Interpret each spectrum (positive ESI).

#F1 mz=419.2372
m/z 57.070,265 [C4H9+]|69.070,47 [C5H9+]|71.086,52 [C5H11+]|80.948,16|81.070,44 [C6H9+]|83.085,54 [C6H11+]|85.101,19|87.044,72|90.977,44|93.070,18|95.086,43 [C7H11+]|109.065,43 [C7H9O+]|109.101,23|115.076,17|121.101,18|123.117,20|147.117,18|216.924,24|251.047,1000 [C12H12O4P+]|252.050,128|307.109,645 [C16H20O4P+]|307.144,21|308.114,89|342.287,86|363.172,590 [C20H28O4P+]|364.176,129|373.310,42|382.319,44
Result: C24H36O4P+; most likely C24H35O4P as [M+H]+. No structure assigned. tR 5.2 min.
Ranked candidates for C24H35O4P [M+H]+: CC(C)(C)c1ccc(OP(=O)(O)Oc2ccccc2C(C)(C)C)c(C(C)(C)C)c1: 0.22; CC(C)(C)c1ccc(OP(=O)(O)Oc2ccc(C(C)(C)C)cc2C(C)(C)C)cc1 (in silico): 0.05; not listed: 0.73

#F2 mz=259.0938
m/z 55.055,76 [C4H7+]|67.054,66 [C5H7+]|69.070,125 [C5H9+]|71.049,84 [C4H7O+]|71.086,91 [C5H11+]|79.054,72 [C6H7+]|81.070,142 [C6H9+]|83.086,77 [C6H11+]|85.065,77 [C5H9O+]|93.070,116 [C7H9+]|95.086,166 [C7H11+]|97.065,162 [C6H9O+]|97.101,69 [C7H13+]|99.044,66 [C5H7O2+]|99.080,112 [C6H11O+]|105.070,92 [C8H9+]|107.086,135 [C8H11+]|109.101,95 [C8H13+]|119.085,60 [C9H11+]|121.101,129|123.080,69|123.117,59 [C9H15+]|125.096,120|134.096,149|139.112,100 [C9H15O+]|149.096,62 [C10H13O+]|223.169,88|259.094,1000 [C13H16NaO4+ (precursor)]
Result: C13H16NaO4+; most likely C13H16O4 as [M+Na]+. No structure assigned. tR 3.0 min.

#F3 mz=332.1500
m/z 58.066,27|87.044,21|90.976,14|91.054,141 [C7H7+]|105.034,66 [C7H5O+]|113.060,12|128.954,15|149.060,1000 [C9H9O2+]|150.063,86|192.776,11|240.268,67
Result: C18H22NO5+; most likely C18H18O5 as [M+NH4]+. No structure assigned. tR 7.7 min.
Ranked candidates for C18H18O5 [M+NH4]+: Diethylene glycol dibenzoate, O=C(OCCOCCOC(=O)c1ccccc1)c1ccccc1: 0.32; 2-phenyl-2-[(2-phenyl-1,3-dioxolan-2-yl)oxy]-1,3-dioxolane, c1ccc(C2(OC3(c4ccccc4)OCCO3)OCCO2)cc1: 0.04; not listed: 0.64

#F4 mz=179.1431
m/z 55.055,153 [C4H7+]|67.055,621 [C5H7+]|69.070,111 [C5H9+]|79.054,434 [C6H7+]|81.034,110 [C5H5O+]|81.070,800 [C6H9+]|83.049,243 [C5H7O+]|83.086,189 [C6H11+]|91.054,410 [C7H7+]|93.070,400 [C7H9+]|95.049,128 [C6H7O+]|95.086,754 [C7H11+]|97.065,320 [C6H9O+]|105.070,289 [C8H9+]|107.086,136 [C8H11+]|109.065,86 [C7H9O+]|109.101,178 [C8H13+]|111.080,76 [C7H11O+]|113.096,109 [C7H13O+]|119.049,131|119.086,473 [C9H11+]|121.101,112|133.101,396 [C10H13+]|135.117,115 [C10H15+]|147.044,83|150.055,245|161.132,309 [C12H17+]|179.143,1000 [C12H19O+ (precursor)]
Result: Composition C12H19O+; not identified further. tR 4.2 min.

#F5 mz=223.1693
m/z 55.018,71 [C3H3O+]|67.055,91 [C5H7+]|71.086,524 [C5H11+]|81.070,201 [C6H9+]|93.070,236 [C7H9+]|95.049,80 [C6H7O+]|95.086,196 [C7H11+]|97.028,77 [C5H5O2+]|97.065,72 [C6H9O+]|99.044,170 [C5H7O2+]|99.080,456 [C6H11O+]|107.049,76 [C7H7O+]|107.086,148 [C8H11+]|109.065,84 [C7H9O+]|111.080,400 [C7H11O+]|121.101,188|123.080,116|125.060,610 [C7H9O2+]|125.096,304|135.080,71|139.112,400 [C9H15O+]|141.091,157 [C8H13O2+]|149.096,150 [C10H13O+]|153.091,328 [C9H13O2+]|167.107,689 [C10H15O2+]|168.110,86|185.117,238|223.169,1000 [C14H23O2+ (precursor)]
Result: Composition C14H23O2+; not identified further. tR 4.2 min.

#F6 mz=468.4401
m/z 57.070,309 [C4H9+]|62.060,275 [C2H8NO+]|67.055,138 [C5H7+]|69.070,150 [C5H9+]|71.086,223 [C5H11+]|73.028,105 [C3H5O2+]|81.070,319 [C6H9+]|83.086,225 [C6H11+]|85.065,127 [C5H9O+]|85.101,123 [C6H13+]|89.060,279|93.070,96 [C7H9+]|95.086,270 [C7H11+]|97.101,244 [C7H13+]|102.091,364 [C5H12NO+]|107.086,171 [C8H11+]|109.101,200 [C8H13+]|121.101,126|123.117,199 [C9H15+]|125.096,188|133.086,162|135.117,113 [C10H15+]|189.112,128|311.294,719 [C20H39O2+]|312.298,132|368.353,943 [C23H46NO2+]|369.356,261|468.441,1000 [C29H58NO3+ (precursor)]
Result: C29H58NO3+; most likely C29H57NO3 as [M+H]+. No structure assigned. tR 5.1 min.
Ranked candidates for C29H57NO3 [M+H]+: CCCCCCCCCCCCCCCCCC(=O)OCCN1C(C)(C)CC(O)CC1(C)C: 0.49; not listed: 0.51

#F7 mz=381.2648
m/z 67.055,36 [C5H7+]|71.086,41 [C5H11+]|81.070,73 [C6H9+]|93.070,61 [C7H9+]|95.049,35 [C6H7O+]|95.085,82 [C7H11+]|99.044,43 [C5H7O2+]|99.080,53 [C6H11O+]|107.086,67 [C8H11+]|109.065,34 [C7H9O+]|109.101,57 [C8H13+]|119.085,49 [C9H11+]|121.101,41|123.080,49|125.096,85|127.112,42 [C8H15O+]|133.101,52 [C10H13+]|135.080,35|145.101,37 [C11H13+]|149.096,35 [C10H13O+]|151.112,49 [C10H15O+]|153.091,44 [C9H13O2+]|155.106,38 [C9H15O2+]|165.091,34 [C10H13O2+]|167.106,38 [C10H15O2+]|193.122,42 [C12H17O2+]|265.142,41 [C15H21O4+]|381.263,1000 [C22H37O5+ (precursor)]
Result: Ion formula probably C22H37O5+. tR 3.6 min.

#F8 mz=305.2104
m/z 57.070,131 [C4H9+]|69.070,21|71.086,49 [C5H11+]|81.070,37|89.060,20|91.054,29|93.070,22|95.086,45 [C7H11+]|99.080,19|107.085,17|109.101,22|119.085,19|121.101,18|133.101,21|161.096,23|179.107,50 [C11H15O2+]|204.182,20|212.209,38|217.159,68 [C15H21O+]|219.174,128 [C15H23O+]|220.178,20|222.193,17|232.182,49|233.189,22|235.169,150 [C15H23O2+]|263.200,1000 [C17H27O2+]|264.204,208|305.210,562 [C19H29O3+ (precursor)]
Result: Composition C19H29O3+; not identified further. tR 4.2 min.
Ranked candidates for C19H30O4 [M+H-H2O]+: CCOC(=O)CC(O)c1cc(C(C)(C)C)c(O)c(C(C)(C)C)c1 (in silico): 0.13; not listed: 0.87

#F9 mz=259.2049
m/z 67.055,187 [C5H7+]|71.086,577 [C5H11+]|81.070,309 [C6H9+]|91.054,196 [C7H7+]|93.070,287 [C7H9+]|95.085,275 [C7H11+]|99.081,453 [C6H11O+]|105.070,692 [C8H9+]|117.070,216 [C9H9+]|119.085,234 [C9H11+]|123.044,379|123.080,248|131.086,326 [C10H11+]|133.101,268 [C10H13+]|143.086,307 [C11H11+]|145.101,284 [C11H13+]|147.117,614 [C11H15+]|157.101,227 [C12H13+]|159.117,316 [C12H15+]|161.133,661 [C12H17+]|171.117,247 [C13H15+]|173.133,417 [C13H17+]|175.148,190 [C13H19+]|179.106,383|185.132,280 [C14H17+]|199.148,267 [C15H19+]|241.195,554 [C18H25+]|259.205,1000 [C18H27O+ (precursor)]
Result: Composition C18H27O+; not identified further. tR 3.7 min.

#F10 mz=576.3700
m/z 55.055,141 [C4H7+]|67.055,200 [C5H7+]|69.070,101 [C5H9+]|79.054,119 [C6H7+]|81.070,246 [C6H9+]|83.086,191 [C6H11+]|93.070,165 [C7H9+]|95.085,300 [C7H11+]|97.101,453 [C7H13+]|99.080,115 [C6H11O+]|107.086,229 [C8H11+]|109.101,281 [C8H13+]|111.081,101 [C7H11O+]|119.086,98 [C9H11+]|121.101,127|123.080,122|125.096,662|133.101,134 [C10H13+]|135.117,98 [C10H15+]|143.107,97 [C8H15O2+]|153.091,103 [C9H13O2+]|171.102,115 [C9H15O3+]|189.112,570 [C9H17O4+]|213.112,101 [C11H17O4+]|227.128,1000 [C12H19O4+]|228.131,127|245.138,571 [C12H21O5+]|277.215,107 [C18H29O2+]
Result: C29H54NO10+; most likely C29H50O10 as [M+NH4]+. No structure assigned. tR 3.8 min.

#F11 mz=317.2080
m/z 55.018,127 [C3H3O+]|57.034,24|57.070,115 [C4H9+]|67.054,23|69.070,30|71.086,79 [C5H11+]|81.070,61 [C6H9+]|83.086,77 [C6H11+]|85.101,36|87.044,24|95.086,82 [C7H11+]|97.065,26|97.101,36|102.091,32|105.034,235 [C7H5O+]|106.037,123|109.101,78 [C8H13+]|113.060,775 [C6H9O2+]|119.085,22|121.101,23|125.097,29|135.117,25|147.117,29|149.060,1000 [C9H9O2+]|150.063,968|151.066,97|255.232,31|317.209,974 [C18H30NaO3+ (precursor)]
Result: Composition C18H30NaO3+; not identified further. This ion alone may not settle the call. tR 4.8 min.

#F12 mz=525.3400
m/z 55.055,353 [C4H7+]|71.049,340 [C4H7O+]|71.086,354 [C5H11+]|81.070,618 [C6H9+]|83.086,448 [C6H11+]|89.060,474|93.070,600 [C7H9+]|95.086,698 [C7H11+]|97.101,608 [C7H13+]|99.044,378 [C5H7O2+]|99.080,408 [C6H11O+]|107.086,775 [C8H11+]|109.101,651 [C8H13+]|111.080,400 [C7H11O+]|121.101,455|123.080,358|125.096,1000|127.112,479 [C8H15O+]|133.101,374 [C10H13+]|143.107,374 [C8H15O2+]|147.117,364 [C11H15+]|149.096,363 [C10H13O+]|151.112,403 [C10H15O+]|155.107,379 [C9H15O2+]|184.073,343 [C9H12O4+•]|227.128,359 [C12H19O4+]|281.210,427 [C17H29O3+]|525.346,643 [C29H49O8+ (precursor)]
Result: Level 4: C29H48O8 | [M+H]+. tR 4.1 min.

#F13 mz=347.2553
m/z 57.070,98 [C4H9+]|59.050,57 [C3H7O+]|67.054,21 [C5H7+]|69.070,17 [C5H9+]|71.086,84 [C5H11+]|73.029,18 [C3H5O2+]|81.070,23 [C6H9+]|83.086,17 [C6H11+]|85.101,52 [C6H13+]|87.044,108 [C4H7O2+]|89.060,59|95.086,43 [C7H11+]|97.101,14 [C7H13+]|103.075,72 [C5H11O2+]|107.085,18 [C8H11+]|109.101,21 [C8H13+]|113.059,44 [C6H9O2+]|121.101,26|123.117,14 [C9H15+]|125.096,25|133.101,24 [C10H13+]|135.117,14 [C10H15+]|147.101,14 [C7H15O3+]|147.117,13 [C11H15+]|157.102,13 [C12H13+]|173.117,18 [C9H17O3+]|195.138,17 [C12H19O2+]|347.256,1000 [C20H36NaO3+ (precursor)]
Result: Composition C20H36NaO3+; not identified further. This ion alone may not settle the call. tR 5.1 min.

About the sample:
Source: Homo sapiens
Acquired on: Q Exactive
Method: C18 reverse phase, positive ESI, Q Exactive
Extract: ethanol-water (9:1)
Material: oral cavity swab
Time: day 3
MassIVE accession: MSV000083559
